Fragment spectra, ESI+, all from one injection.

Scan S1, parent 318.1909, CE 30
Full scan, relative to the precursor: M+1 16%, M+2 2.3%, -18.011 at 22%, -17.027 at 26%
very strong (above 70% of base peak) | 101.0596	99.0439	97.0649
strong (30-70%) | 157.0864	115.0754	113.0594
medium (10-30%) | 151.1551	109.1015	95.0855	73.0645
Ion formula probably C15H28NO6+. Estimated probability 0.87. tR 149 s.

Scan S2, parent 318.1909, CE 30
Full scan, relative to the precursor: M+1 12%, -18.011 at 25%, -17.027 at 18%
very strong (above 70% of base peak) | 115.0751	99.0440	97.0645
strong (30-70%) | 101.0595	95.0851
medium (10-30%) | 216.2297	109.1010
Main product ions: 115.0751 C6H11O2+, 101.0595 C5H9O2+, 99.0440 C5H7O2+, 97.0645 C6H9O+. Ion formula C15H28NO6+; adduct and structure open. Estimated probability 0.98. tR 143 s.

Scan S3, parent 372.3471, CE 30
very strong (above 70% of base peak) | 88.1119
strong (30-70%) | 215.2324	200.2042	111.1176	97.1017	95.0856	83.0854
Ion formula C22H46NO3+; adduct and structure open. Estimated probability 0.99. tR 151 s.

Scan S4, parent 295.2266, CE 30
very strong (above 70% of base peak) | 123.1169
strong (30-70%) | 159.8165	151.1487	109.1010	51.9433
Fragment formulas: 151.1487 C11H19+, 123.1169 C9H15+, 109.1010 C8H13+. Ion formula C18H31O3+; adduct and structure open. Estimated probability 0.92. tR 148 s.

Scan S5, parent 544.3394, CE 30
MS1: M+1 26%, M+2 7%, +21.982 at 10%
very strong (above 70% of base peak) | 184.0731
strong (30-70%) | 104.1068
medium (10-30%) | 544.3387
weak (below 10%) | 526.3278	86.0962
Fragments are those of a lysophosphatidylcholine. Mass fits LPC 20:4, C28H50NO7P, as [M+H]+. tR 149 s.

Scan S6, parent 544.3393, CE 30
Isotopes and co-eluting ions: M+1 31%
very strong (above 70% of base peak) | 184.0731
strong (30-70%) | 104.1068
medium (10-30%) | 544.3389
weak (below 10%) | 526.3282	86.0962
Assigned ions: 526.3282 C28H49NO6P+, 184.0731 C5H15NO4P+, 104.1068 C5H14NO+. lysophosphatidylcholine; LPC 20:4; C28H50NO7P; [M+H]+. tR 143 s.

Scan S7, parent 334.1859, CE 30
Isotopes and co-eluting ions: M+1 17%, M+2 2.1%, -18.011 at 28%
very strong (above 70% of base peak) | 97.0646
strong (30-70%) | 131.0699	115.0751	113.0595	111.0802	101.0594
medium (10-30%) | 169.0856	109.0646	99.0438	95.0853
Ion formula C15H28NO7+; adduct and structure open. Estimated probability 0.98. tR 141 s.

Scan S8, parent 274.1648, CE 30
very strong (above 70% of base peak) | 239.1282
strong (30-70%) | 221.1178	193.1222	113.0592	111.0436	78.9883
Assigned ions: 239.1282 C13H19O4+, 221.1178 C13H17O3+, 193.1222 C12H17O2+, 111.0436 C6H7O2+. Ion C13H24NO5+, likely [M+NH4]+ of C13H20O5; structure open. Estimated probability 0.96. tR 150 s.

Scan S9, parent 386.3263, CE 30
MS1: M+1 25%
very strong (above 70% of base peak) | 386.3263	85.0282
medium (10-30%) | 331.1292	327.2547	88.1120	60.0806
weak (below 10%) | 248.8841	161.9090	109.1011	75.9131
Ion formula C22H44NO4+; adduct and structure open. Class: Fatty Acyls. Estimated probability 1.00. tR 135 s.

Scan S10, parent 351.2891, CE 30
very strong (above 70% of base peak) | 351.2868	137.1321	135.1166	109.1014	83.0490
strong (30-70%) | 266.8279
Assigned ions: 137.1321 C10H17+, 83.0490 C5H7O+. Ion formula C22H39O3+; adduct and structure open. Estimated probability 0.91. tR 143 s.
Chance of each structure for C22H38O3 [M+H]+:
  Tornabeatin A, CCCCCCC=CCCCCCCCC=C1CC(C)(CO)OC1=O, p=9%
  3,7-dimethylocta-1,6-dien-3-yl 3-oxododecanoate, C=CC(C)(CCC=C(C)C)OC(=O)CC(=O)CCCCCCCCC, p=6%
  CC(=O)OCC1CCOC2(C)CCC3C(C)(C)CCCC3(C)C2CC1, p=5%
  other, p=80%

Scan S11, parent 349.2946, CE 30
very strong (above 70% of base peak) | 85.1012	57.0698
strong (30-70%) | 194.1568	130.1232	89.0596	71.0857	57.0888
Assigned ions: 85.1012 C6H13+, 71.0857 C5H11+, 57.0698 C4H9+. Ion C19H41O5+, likely [M+H]+ of C19H40O5; structure open. Class: Organooxygen compounds. Estimated probability 0.95. tR 142 s.
Chance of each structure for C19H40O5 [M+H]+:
  2-[2-[2-(2-undecoxyethoxy)ethoxy]ethoxy]ethanol, CCCCCCCCCCCOCCOCCOCCOCCO, p=31%
  2-[2-[2-[2-(8-methyldecoxy)ethoxy]ethoxy]ethoxy]ethanol, CCC(C)CCCCCCCOCCOCCOCCOCCO, p=4%
  other, p=65%

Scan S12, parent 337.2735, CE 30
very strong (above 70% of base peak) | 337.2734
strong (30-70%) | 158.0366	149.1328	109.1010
Assigned ions: 149.1328 C11H17+, 109.1010 C8H13+. Ion formula C21H37O3+; adduct and structure open. Possibly formed in the source. Estimated probability 1.00. tR 143 s.

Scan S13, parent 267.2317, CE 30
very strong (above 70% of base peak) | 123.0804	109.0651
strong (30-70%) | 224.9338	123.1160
Ion formula C17H31O2+; adduct and structure open. Estimated probability 0.98. tR 139 s.

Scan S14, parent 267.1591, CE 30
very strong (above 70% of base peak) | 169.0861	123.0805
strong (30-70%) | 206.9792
Ion formula C15H23O4+; adduct and structure open. Estimated probability 0.98. tR 149 s.

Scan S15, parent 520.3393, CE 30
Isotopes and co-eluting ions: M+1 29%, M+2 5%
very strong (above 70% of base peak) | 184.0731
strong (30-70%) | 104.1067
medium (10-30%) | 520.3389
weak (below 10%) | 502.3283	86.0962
[M+H]+ of LPC 18:2, C26H50NO7P (rule-based lipid annotation). The chain is known only by its carbons and double bonds. tR 146 s.

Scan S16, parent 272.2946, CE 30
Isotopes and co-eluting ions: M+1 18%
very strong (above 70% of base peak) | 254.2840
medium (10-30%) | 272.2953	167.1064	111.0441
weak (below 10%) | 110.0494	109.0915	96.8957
Ion C17H38NO+, likely [M+H]+ of C17H37NO; structure open. Estimated probability 0.95. tR 145 s.

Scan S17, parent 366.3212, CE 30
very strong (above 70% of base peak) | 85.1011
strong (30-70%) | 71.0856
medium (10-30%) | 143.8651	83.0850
Ion formula C19H44NO5+; adduct and structure open. Estimated probability 0.91. tR 142 s.

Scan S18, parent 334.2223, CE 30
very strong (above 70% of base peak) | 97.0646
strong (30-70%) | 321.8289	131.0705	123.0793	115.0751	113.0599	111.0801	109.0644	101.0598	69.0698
Fragment formulas: 113.0599 C6H9O2+, 97.0646 C6H9O+. Ion formula C16H32NO6+; adduct and structure open. Estimated probability 0.96. tR 143 s.

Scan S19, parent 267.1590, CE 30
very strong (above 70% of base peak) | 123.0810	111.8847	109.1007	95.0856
Ion formula C15H23O4+; adduct and structure open. Estimated probability 0.99. tR 137 s.

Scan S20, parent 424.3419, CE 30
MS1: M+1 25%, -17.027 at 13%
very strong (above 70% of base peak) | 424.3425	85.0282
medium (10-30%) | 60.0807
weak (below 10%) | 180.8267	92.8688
Ion formula C25H46NO4+; adduct and structure open. Class: Fatty Acyls. Estimated probability 0.97. tR 137 s.

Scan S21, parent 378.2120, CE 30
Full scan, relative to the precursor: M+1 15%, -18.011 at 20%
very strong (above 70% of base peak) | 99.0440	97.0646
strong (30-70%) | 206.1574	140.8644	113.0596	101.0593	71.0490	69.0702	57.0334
Ion C17H32NO8+, likely [M+NH4]+ of C17H28O8; structure open. Estimated probability 0.87. tR 146 s.
Chance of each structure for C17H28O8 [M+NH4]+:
  C(OCC(COCC1CO1)(COCC1CO1)COCC1CO1)C1CO1, p=28%
  CCC(=O)OCC(COC(=O)CC)(COC(=O)CC)COC(=O)CC, p=5%
  other, p=67%

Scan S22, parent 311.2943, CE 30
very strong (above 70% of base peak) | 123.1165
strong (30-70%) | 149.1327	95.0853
Peaks explained: 149.1327 C11H17+, 123.1165 C9H15+, 95.0853 C7H11+. Ion formula C20H39O2+; adduct and structure open. Class: Prenol lipids. Estimated probability 0.98. tR 146 s.

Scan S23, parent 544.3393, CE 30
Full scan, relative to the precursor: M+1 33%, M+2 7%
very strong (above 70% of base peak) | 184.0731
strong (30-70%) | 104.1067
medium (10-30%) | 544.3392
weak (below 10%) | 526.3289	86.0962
LPC 20:4, C28H50NO7P, [M+H]+; lysophosphatidylcholine by its class-specific fragments. tR 136 s.

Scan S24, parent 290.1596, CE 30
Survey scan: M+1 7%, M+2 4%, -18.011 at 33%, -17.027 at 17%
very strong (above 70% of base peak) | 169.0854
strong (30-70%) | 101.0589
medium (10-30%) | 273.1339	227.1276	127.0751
Ion formula C13H24NO6+; adduct and structure open. Estimated probability 0.97. tR 146 s.

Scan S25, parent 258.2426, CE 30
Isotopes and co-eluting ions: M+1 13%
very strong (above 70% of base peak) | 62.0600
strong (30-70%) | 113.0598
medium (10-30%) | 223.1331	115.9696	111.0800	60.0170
[M+H]+ of NAE 13:0, C15H31NO2 (rule-based lipid annotation). tR 138 s.

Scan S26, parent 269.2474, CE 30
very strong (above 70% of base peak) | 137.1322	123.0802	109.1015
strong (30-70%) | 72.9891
Ion formula C17H33O2+; adduct and structure open. Estimated probability 0.94. tR 147 s.
Chance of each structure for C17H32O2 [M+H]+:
  2,4-Heptadecanedione, CCCCCCCCCCCCCC(=O)CC(C)=O, p=5%
  CC1(O)CCC(C(C)(C)C2CCC(C)(O)CC2)CC1, p=4%
  CCCC(C)(C)C(O)OC1(CC)CC2(C)CC2(C)C1, p=4%
  other, p=87%

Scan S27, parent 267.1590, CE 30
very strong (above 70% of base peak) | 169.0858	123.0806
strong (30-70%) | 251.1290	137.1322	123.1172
Ion formula C15H23O4+; adduct and structure open. Estimated probability 0.98. tR 143 s.

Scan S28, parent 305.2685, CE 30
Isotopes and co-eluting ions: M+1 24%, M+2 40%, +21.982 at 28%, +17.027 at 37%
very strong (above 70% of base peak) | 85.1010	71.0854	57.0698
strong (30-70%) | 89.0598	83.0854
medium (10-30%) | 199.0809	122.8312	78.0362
Ion C17H37O4+, likely [M+H]+ of C17H36O4; structure open. Class: Organooxygen compounds. Estimated probability 0.97. tR 143 s.
Chance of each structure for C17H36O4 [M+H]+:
  2-[2-(2-undecoxyethoxy)ethoxy]ethanol, CCCCCCCCCCCOCCOCCOCCO, p=17%
  2-[2-[2-(8-methyldecoxy)ethoxy]ethoxy]ethanol, CCC(C)CCCCCCCOCCOCCOCCO, p=13%
  other, p=70%

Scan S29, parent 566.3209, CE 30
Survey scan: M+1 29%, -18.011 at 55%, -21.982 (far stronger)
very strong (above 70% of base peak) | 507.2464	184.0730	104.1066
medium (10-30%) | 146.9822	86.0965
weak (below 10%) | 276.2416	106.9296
Ion formula C28H50NNaO7P+; adduct and structure open. Class: Glycerophospholipids. Estimated probability 1.00. tR 143 s.

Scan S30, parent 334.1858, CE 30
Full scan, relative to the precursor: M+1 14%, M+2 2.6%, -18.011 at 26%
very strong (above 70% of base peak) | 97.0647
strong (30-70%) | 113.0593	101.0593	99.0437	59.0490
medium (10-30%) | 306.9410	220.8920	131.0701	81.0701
Peaks explained: 113.0593 C6H9O2+, 101.0593 C5H9O2+, 97.0647 C6H9O+, 59.0490 C3H7O+. Ion formula probably C15H28NO7+. Estimated probability 0.65. tR 147 s.

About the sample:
Mass spectrometer: Thermo Orbitrap ID-X Tribrid
Study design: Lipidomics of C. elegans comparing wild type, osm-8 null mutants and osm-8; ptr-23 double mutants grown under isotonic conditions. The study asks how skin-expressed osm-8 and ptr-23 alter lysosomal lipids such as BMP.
Method: positive mode lipidomics, C18
Run type: pooled QC
Sample: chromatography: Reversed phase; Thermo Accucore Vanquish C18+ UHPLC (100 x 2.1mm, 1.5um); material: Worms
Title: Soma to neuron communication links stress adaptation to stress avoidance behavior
